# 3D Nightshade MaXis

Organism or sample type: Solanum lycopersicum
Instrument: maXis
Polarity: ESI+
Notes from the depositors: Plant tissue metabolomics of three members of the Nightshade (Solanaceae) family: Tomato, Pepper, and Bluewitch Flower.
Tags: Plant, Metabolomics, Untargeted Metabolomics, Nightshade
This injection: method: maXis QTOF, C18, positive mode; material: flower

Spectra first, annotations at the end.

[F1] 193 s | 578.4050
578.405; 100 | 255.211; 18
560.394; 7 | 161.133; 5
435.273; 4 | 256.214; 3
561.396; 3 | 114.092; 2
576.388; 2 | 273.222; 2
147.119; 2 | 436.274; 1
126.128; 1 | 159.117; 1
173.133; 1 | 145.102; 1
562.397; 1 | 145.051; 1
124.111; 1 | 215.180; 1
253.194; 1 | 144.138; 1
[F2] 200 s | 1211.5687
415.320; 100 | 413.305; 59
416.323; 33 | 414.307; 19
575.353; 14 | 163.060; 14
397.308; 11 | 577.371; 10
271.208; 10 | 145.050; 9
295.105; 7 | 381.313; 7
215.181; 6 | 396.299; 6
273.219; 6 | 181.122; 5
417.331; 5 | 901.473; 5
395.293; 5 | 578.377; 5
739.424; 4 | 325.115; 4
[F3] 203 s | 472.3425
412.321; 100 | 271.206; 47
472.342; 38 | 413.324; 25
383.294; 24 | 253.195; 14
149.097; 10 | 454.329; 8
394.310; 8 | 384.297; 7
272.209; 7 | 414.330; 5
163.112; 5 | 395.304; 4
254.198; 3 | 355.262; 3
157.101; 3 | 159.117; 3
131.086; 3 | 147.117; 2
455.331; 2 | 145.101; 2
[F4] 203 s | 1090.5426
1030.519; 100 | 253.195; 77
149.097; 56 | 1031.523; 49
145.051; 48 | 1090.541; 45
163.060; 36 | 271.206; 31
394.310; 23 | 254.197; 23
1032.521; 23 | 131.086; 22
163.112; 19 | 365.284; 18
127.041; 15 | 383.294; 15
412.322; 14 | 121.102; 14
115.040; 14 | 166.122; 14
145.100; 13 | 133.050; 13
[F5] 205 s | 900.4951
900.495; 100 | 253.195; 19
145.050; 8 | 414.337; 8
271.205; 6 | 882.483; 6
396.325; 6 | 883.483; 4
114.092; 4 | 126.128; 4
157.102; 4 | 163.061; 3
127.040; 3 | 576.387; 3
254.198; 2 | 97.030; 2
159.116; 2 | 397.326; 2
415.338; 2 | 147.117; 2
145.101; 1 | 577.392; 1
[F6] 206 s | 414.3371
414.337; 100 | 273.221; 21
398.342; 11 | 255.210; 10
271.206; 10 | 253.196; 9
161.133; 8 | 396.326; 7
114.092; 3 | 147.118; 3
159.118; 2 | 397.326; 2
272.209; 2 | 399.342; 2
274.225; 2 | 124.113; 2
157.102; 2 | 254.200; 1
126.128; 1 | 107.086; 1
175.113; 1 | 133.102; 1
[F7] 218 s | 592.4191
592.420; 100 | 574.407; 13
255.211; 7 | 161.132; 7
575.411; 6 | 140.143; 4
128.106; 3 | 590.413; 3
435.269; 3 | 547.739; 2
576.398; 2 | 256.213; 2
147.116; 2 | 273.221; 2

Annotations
F1 (578.4050): The ion is C33H56NO7+. Confidence 1.00.
Peak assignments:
  578.405 precursor
  560.394 C33H54NO6+ (loss of H2O)
  435.273 C25H39O6+
  273.222 C19H29O+
  255.211 C19H27+
  173.133 C13H17+
  161.133 C12H17+
  159.117 C12H15+
  147.119 C11H15+
  145.102 C11H13+
  145.051 C6H9O4+
  126.128 C8H16N+
  124.111 C8H14N+
  114.092 C6H12NO+
F2 (1211.5687): The ion is C56H91O28+. Class: Steroids and steroid derivatives. Confidence 0.96.
Peak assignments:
  739.424 C39H63O13+
  415.320 C27H43O3+
  413.305 C27H41O3+
  397.308 C27H41O2+
  395.293 C27H39O2+
  381.313 C27H41O+
  325.115 C12H21O10+
  295.105 C11H19O9+
  271.208 C19H27O+
  215.181 C16H23+
  181.122 C11H17O2+
  163.060 C6H11O5+
  145.050 C6H9O4+
F3 (472.3425): The ion is C29H46NO4+.
Peak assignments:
  472.342 precursor
  454.329 C29H44NO3+ (loss of H2O)
  412.321 C27H42NO2+ (loss of C2H4O2)
  394.310 C27H40NO+ (loss of C2H6O3)
  383.294 C26H39O2+ (loss of C3H7NO2)
  271.206 C19H27O+
  253.195 C19H25+
  163.112 C11H15O+
  149.097 C10H13O+
F4 (1090.5426): Likely formula C52H83NO23 ([M+H]+, ion C52H84NO23+). Class: Steroids and steroid derivatives. Confidence 0.93.
Peak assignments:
  1090.541 precursor
  1030.519 C50H80NO21+ (loss of C2H4O2)
  412.322 C27H42NO2+
  394.310 C27H40NO+
  383.294 C26H39O2+
  365.284 C26H37O+
  271.206 C19H27O+
  253.195 C19H25+
  166.122 C10H16NO+
  163.112 C11H15O+
  163.060 C6H11O5+
  149.097 C10H13O+
  145.100 C11H13+
  145.051 C6H9O4+
  133.050 C5H9O4+
  131.086 C10H11+
  127.041 C6H7O3+
  121.102 C9H13+
  115.040 C5H7O3+
Structure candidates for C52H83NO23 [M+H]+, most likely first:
  CC(=O)OC1CC(C)CNC12OC1CC3C4CC=C5CC(OC6OC(CO)C(OC7OC(CO)C(O)C(OC8OCC(O)C(O)C8O)C7OC7OC(CO)C(O)C(O)C7O)C(O)C6O)CCC5(C)C4CCC3(C)C1C2C (in silico) (0.21)
  none of these (0.79)
F5 (900.4951): Likely formula C45H73NO17 ([M+H]+, ion C45H74NO17+). Confidence 0.98.
Peak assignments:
  900.495 precursor
  882.483 C45H72NO16+ (loss of H2O)
  577.392 C30H57O10+
  576.387 C33H54NO7+
  414.337 C27H44NO2+
  271.205 C19H27O+
  253.195 C19H25+
  163.061 C6H11O5+
  159.116 C12H15+
  157.102 C12H13+
  147.117 C11H15+
  145.101 C11H13+
  145.050 C6H9O4+
  127.040 C6H7O3+
  126.128 C8H16N+
  114.092 C6H12NO+
  97.030 C5H5O2+
Structure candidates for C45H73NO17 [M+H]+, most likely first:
  CC1CCC2(NC1)OC1CC3C4CC=C5CC(OC6OC(CO)C(OC7OC(CO)C(O)C(O)C7OC7OC(CO)C(O)C(O)C7O)C(O)C6O)CCC5(C)C4CCC3(C)C1C2C (in silico) (0.08)
  CC1CCC2(NC1)OC1CC3C4CC=C5CC(OC6OC(CO)C(O)C(OC7OC(CO)C(O)C(O)C7O)C6OC6OC(CO)C(O)C(O)C6O)CCC5(C)C4CCC3(C)C1C2C (in silico) (0.06)
  CC1CCC2(NC1)OC1CC3C4CC=C5CC(OC6OC(CO)C(O)C(OC7OC(CO)C(O)C(O)C7O)C6OC6OC(C)C(O)C(O)C6(O)O)CCC5(C)C4CCC3(C)C1C2C (0.03)
  none of these (0.83)
F6 (414.3371): The ion is C27H44NO2+. Possibly formed in the source. Confidence 1.00.
Peak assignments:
  414.337 precursor
  396.326 C27H42NO+ (loss of H2O)
  273.221 C19H29O+
  271.206 C19H27O+
  255.210 C19H27+
  253.196 C19H25+
  175.113 C12H15O+
  161.133 C12H17+
  159.118 C12H15+
  157.102 C12H13+
  147.118 C11H15+
  133.102 C10H13+
  126.128 C8H16N+
  124.113 C8H14N+
  114.092 C6H12NO+
  107.086 C8H11+
F7 (592.4191): Likely formula C34H57NO7 ([M+H]+, ion C34H58NO7+). Confidence 0.91.
Peak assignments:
  574.407 C34H56NO6+ (loss of H2O)
  273.221 C19H29O+
  255.211 C19H27+
  161.132 C12H17+
  147.116 C11H15+
  140.143 C9H18N+
  128.106 C7H14NO+
Structure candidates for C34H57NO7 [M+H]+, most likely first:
  CC1CCC2(OC3CC4C5CCC6CC(OC7OC(CO)C(O)C(O)C7O)CCC6(C)C5CCC4(C)C3C2C)N(C)C1 (in silico) (0.18)
  none of these (0.82)
